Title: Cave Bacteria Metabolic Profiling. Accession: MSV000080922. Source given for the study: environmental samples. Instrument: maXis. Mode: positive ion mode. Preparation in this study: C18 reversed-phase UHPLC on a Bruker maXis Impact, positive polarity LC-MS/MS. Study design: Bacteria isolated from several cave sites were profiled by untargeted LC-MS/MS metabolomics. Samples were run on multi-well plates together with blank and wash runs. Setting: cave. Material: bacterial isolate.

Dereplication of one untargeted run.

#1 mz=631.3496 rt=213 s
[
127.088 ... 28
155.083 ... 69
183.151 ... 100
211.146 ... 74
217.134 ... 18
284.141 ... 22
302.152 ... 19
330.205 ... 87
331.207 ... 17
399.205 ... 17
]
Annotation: C31H47N6O8+; most likely C31H46N6O8 as [M+H]+. No structure assigned. Likely class: Polypeptides.
Annotated peaks: 127.088 C6H11N2O+; 155.083 C7H11N2O2+; 183.151 C10H19N2O+; 217.134 C13H17N2O+

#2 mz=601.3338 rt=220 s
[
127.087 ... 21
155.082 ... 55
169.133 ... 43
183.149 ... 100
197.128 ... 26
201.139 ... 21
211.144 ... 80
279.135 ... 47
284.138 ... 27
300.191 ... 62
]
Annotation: C30H45N6O7+; most likely C30H44N6O7 as [M+H]+. No structure assigned. Likely class: Polypeptides.
Annotated peaks: 127.087 C6H11N2O+; 155.082 C7H11N2O2+; 169.133 C9H17N2O+; 183.149 C10H19N2O+; 197.128 C10H17N2O2+; 201.139 C13H17N2+; 211.144 C11H19N2O2+

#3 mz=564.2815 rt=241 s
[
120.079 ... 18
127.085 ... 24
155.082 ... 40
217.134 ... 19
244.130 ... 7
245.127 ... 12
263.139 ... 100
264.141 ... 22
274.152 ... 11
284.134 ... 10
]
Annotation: C30H38N5O6+; most likely C30H37N5O6 as [M+H]+. No structure assigned. Likely class: Polypeptides.
Annotated peaks: 120.079 C8H10N+; 155.082 C7H11N2O2+; 217.134 C13H17N2O+; 244.130 C10H18N3O4+; 263.139 C14H19N2O3+; 284.134 C11H18N5O4+
Possible structures for C30H37N5O6 [M+H]+ (probability): NCC(=O)N1CCCC1C(=O)NC(Cc1ccccc1)C(=O)N1CCCC1C(=O)NC(Cc1ccccc1)C(=O)O (in silico) 22%; not listed 78%

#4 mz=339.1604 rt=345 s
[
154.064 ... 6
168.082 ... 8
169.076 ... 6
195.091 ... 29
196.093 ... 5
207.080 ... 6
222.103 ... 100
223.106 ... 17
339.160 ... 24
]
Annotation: C22H19N4+; most likely C22H18N4 as [M+H]+. No structure assigned. Likely class: Indoles and derivatives.
Annotated peaks: 154.064 C11H8N+ (C11H11N3 lost); 168.082 C12H10N+ (C10H9N3 lost); 169.076 C11H9N2+ (C11H10N2 lost); 195.091 C13H11N2+ (C9H8N2 lost); 222.103 C14H12N3+ (C8H7N lost); 339.160 C22H19N4+ (precursor)
Possible structures for C22H18N4 [M+H]+ (probability): 2,5-bis(3-indolylmethyl)pyrazine, c1ccc2c(Cc3cnc(Cc4c[nH]c5ccccc45)cn3)c[nH]c2c1 45%; not listed 55%

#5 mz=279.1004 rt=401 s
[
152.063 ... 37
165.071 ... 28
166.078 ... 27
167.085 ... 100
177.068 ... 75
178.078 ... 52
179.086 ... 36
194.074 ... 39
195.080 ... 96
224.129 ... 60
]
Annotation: The ion is C18H15O3+.
Annotated peaks: 165.071 C13H9+ (C5H6O3 lost); 167.085 C13H11+ (C5H4O3 lost); 177.068 C14H9+ (C4H6O3 lost); 179.086 C14H11+ (C4H4O3 lost); 195.080 C14H11O+ (C4H4O2 lost)
Possible structures for C18H14O3 [M+H]+ (probability): 2-ethoxy-3-phenylnaphthalene-1,4-dione, CCOC1=C(c2ccccc2)C(=O)c2ccccc2C1=O 29%; not listed 71%

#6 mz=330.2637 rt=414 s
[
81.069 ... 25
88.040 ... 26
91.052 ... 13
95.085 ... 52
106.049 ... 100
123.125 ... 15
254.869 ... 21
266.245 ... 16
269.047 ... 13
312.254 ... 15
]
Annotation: The ion is C18H36NO4+. Likely class: Carboxylic acids and derivatives.
Annotated peaks: 81.069 C6H9+; 88.040 C3H6NO2+; 95.085 C7H11+; 106.049 C3H8NO3+; 266.245 C17H32NO+ (CH2O2 + H2O lost); 312.254 C18H34NO3+ (H2O lost)
